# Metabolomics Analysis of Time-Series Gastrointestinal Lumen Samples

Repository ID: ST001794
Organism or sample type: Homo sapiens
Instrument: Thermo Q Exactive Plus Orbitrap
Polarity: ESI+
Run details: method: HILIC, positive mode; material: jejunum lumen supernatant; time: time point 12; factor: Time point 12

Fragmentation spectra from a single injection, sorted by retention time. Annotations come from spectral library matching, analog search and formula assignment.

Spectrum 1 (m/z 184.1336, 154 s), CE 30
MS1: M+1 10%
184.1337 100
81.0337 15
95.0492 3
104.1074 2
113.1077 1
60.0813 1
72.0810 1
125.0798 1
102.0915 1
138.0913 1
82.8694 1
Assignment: Ion formula C10H18NO2+; adduct and structure open.
Peak formulas, by exact mass: m/z 184.1337 C10H18NO2+ (precursor); m/z 138.0913 C8H12NO+; m/z 104.1074 C5H14NO+; m/z 102.0915 C5H12NO+; m/z 95.0492 C6H7O+; m/z 81.0337 C5H5O+; m/z 72.0810 C4H10N+; m/z 60.0813 C3H10N+

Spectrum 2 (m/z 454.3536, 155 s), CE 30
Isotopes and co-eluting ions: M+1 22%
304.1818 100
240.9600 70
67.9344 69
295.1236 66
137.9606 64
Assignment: Unassigned.

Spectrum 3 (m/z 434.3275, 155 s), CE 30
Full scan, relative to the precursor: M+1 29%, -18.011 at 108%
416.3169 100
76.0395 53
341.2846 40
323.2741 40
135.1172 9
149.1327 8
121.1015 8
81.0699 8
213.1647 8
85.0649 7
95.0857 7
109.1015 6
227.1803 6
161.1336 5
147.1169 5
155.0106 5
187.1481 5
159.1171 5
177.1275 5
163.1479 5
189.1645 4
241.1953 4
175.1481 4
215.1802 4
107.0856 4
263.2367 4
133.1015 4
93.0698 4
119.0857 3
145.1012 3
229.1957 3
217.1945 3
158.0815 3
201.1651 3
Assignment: C26H43NO4, seen as [M+H]+. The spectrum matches Glycolithocholic acid, C12CCC3(C)C(C(C)CCC(=O)NCC(=O)O)CCC3C1CCC1CC(O)CCC12C (MSI level 2).
Peak formulas, by exact mass: m/z 416.3169 C26H42NO3+; m/z 341.2846 C24H37O+; m/z 323.2741 C24H35+; m/z 241.1953 C18H25+; m/z 227.1803 C17H23+; m/z 215.1802 C16H23+; m/z 213.1647 C16H21+; m/z 201.1651 C15H21+; m/z 189.1645 C14H21+; m/z 187.1481 C14H19+; m/z 175.1481 C13H19+; m/z 163.1479 C12H19+; m/z 161.1336 C12H17+; m/z 159.1171 C12H15+; m/z 158.0815 C7H12NO3+; m/z 149.1327 C11H17+; m/z 147.1169 C11H15+; m/z 145.1012 C11H13+; m/z 135.1172 C10H15+; m/z 133.1015 C10H13+; m/z 121.1015 C9H13+; m/z 119.0857 C9H11+; m/z 109.1015 C8H13+; m/z 107.0856 C8H11+; m/z 95.0857 C7H11+; m/z 93.0698 C7H9+; m/z 85.0649 C5H9O+; m/z 81.0699 C6H9+; m/z 76.0395 C2H6NO2+

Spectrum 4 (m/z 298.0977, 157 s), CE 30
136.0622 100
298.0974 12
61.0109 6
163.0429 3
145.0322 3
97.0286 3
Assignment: Neutral formula C11H15N5O3S ([M+H]+); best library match 5'-methylthioadenosine, SMILES CSCC1OC(n2cnc3c(N)ncnc32)C(O)C1O.
Peak formulas, by exact mass: m/z 298.0974 C11H16N5O3S+ (precursor); m/z 163.0429 C6H11O3S+; m/z 145.0322 C6H9O2S+; m/z 136.0622 C5H6N5+ protonated adenine; m/z 97.0286 C5H5O2+; m/z 61.0109 C2H5S+

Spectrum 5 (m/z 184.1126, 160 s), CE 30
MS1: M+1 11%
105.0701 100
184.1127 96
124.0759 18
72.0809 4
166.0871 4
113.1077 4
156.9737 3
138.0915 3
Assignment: C13H14N+; most likely C13H14N as [M]+. No structure assigned.
Structure candidates for C13H14N [M]+, most likely first: 1-[(3-methylphenyl)methyl]pyridin-1-ium, Cc1cccc(C[n+]2ccccc2)c1 (0.18); 1-(2-phenylethyl)pyridin-1-ium, c1ccc(CC[n+]2ccccc2)cc1 (0.14); 1-[(2-methylphenyl)methyl]pyridin-1-ium, Cc1ccccc1C[n+]1ccccc1 (0.08); something else (0.60)
Peak formulas, by exact mass: m/z 184.1127 C13H14N+ (precursor); m/z 105.0701 C8H9+

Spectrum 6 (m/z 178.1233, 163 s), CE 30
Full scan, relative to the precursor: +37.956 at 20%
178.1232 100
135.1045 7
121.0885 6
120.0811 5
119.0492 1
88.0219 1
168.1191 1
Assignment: Ion formula C11H16NO+; adduct and structure open.
Structure candidates, most likely first: dimethyl-(2-oxopropyl)-phenylazanium, CC(=O)C[N+](C)(C)c1ccccc1 as [M]+ (0.36); (4-acetylphenyl)-trimethylazanium, CC(=O)c1ccc([N+](C)(C)C)cc1 as [M]+ (0.15); (3-acetylphenyl)-trimethylazanium, CC(=O)c1cccc([N+](C)(C)C)c1 as [M]+ (0.05); CC(=O)c1c(C)c(C)n2c1CCC2 as [M+H]+ (0.03); something else (0.41)
Peak formulas, by exact mass: m/z 178.1232 C11H16NO+ (precursor); m/z 135.1045 C9H13N+•; m/z 121.0885 C8H11N+•; m/z 120.0811 C8H10N+; m/z 119.0492 C8H7O+

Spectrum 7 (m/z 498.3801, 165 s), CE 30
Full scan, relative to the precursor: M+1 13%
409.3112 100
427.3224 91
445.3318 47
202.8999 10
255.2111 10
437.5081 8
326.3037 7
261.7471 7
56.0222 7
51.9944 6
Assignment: Ion formula C28H52NO6+; adduct and structure open.
Peak formulas, by exact mass: m/z 445.3318 C28H45O4+; m/z 427.3224 C28H43O3+; m/z 409.3112 C28H41O2+; m/z 255.2111 C19H27+

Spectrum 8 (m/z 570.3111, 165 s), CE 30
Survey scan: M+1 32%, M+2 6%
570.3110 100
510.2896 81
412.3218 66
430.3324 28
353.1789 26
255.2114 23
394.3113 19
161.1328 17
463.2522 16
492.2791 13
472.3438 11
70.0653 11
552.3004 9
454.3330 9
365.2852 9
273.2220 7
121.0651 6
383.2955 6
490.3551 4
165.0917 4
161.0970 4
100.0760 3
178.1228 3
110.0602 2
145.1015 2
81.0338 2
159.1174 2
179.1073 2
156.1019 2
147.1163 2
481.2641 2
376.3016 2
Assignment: C29H48NO8S+; most likely C29H47NO8S as [M+H]+. No structure assigned.
Peak formulas, by exact mass: m/z 570.3110 C29H48NO8S+ (precursor); m/z 552.3004 C29H46NO7S+; m/z 510.2896 C27H44NO6S+; m/z 492.2791 C27H42NO5S+; m/z 490.3551 C29H48NO5+; m/z 472.3438 C29H46NO4+; m/z 463.2522 C26H39O5S+; m/z 430.3324 C27H44NO3+; m/z 412.3218 C27H42NO2+; m/z 394.3113 C27H40NO+; m/z 383.2955 C26H39O2+; m/z 365.2852 C26H37O+; m/z 353.1789 C19H29O4S+; m/z 273.2220 C19H29O+; m/z 255.2114 C19H27+; m/z 165.0917 C10H13O2+; m/z 161.1328 C12H17+; m/z 161.0970 C11H13O+; m/z 121.0651 C8H9O+; m/z 100.0760 C5H10NO+; m/z 70.0653 C4H8N+

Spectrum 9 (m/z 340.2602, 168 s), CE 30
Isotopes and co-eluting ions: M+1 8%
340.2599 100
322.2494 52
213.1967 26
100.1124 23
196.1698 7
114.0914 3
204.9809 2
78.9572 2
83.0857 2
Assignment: C18H34N3O3+; most likely C18H33N3O3 as [M+H]+. No structure assigned.
Structure candidates for C18H33N3O3 [M+H]+, most likely first: O=C1CCCCCNC(=O)CCCCC(=O)NCCCCCCN1 (in silico) (0.18); O=C1CCCCCNC(=O)CCCCCNC(=O)CCCCCN1 (0.16); something else (0.66)
Peak formulas, by exact mass: m/z 340.2599 C18H34N3O3+ (precursor); m/z 322.2494 C18H32N3O2+; m/z 213.1967 C12H25N2O+; m/z 196.1698 C12H22NO+; m/z 114.0914 C6H12NO+; m/z 100.1124 C6H14N+

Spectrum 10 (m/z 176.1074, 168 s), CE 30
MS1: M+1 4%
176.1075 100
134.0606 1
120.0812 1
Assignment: Ion formula C11H14NO+; adduct and structure open.
Peak formulas, by exact mass: m/z 176.1075 C11H14NO+ (precursor); m/z 134.0606 C8H8NO+; m/z 120.0812 C8H10N+

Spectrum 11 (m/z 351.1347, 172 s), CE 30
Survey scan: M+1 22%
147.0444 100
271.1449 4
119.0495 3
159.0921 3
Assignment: C20H19N2O4+; most likely C20H18N2O4 as [M+H]+. No structure assigned.
Structure candidates for C20H18N2O4 [M+H]+, most likely first: O=C(C=Cc1ccc(O)cc1)NC(Cc1c[nH]c2ccccc12)C(=O)O (0.38); something else (0.62)
Peak formulas, by exact mass: m/z 147.0444 C9H7O2+

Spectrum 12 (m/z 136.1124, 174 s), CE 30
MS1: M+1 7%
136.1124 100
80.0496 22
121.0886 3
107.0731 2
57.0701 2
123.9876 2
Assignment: Ion formula C9H14N+; adduct and structure open.
Peak formulas, by exact mass: m/z 136.1124 C9H14N+ (precursor); m/z 121.0886 C8H11N+•; m/z 107.0731 C7H9N+•; m/z 80.0496 C5H6N+; m/z 57.0701 C4H9+
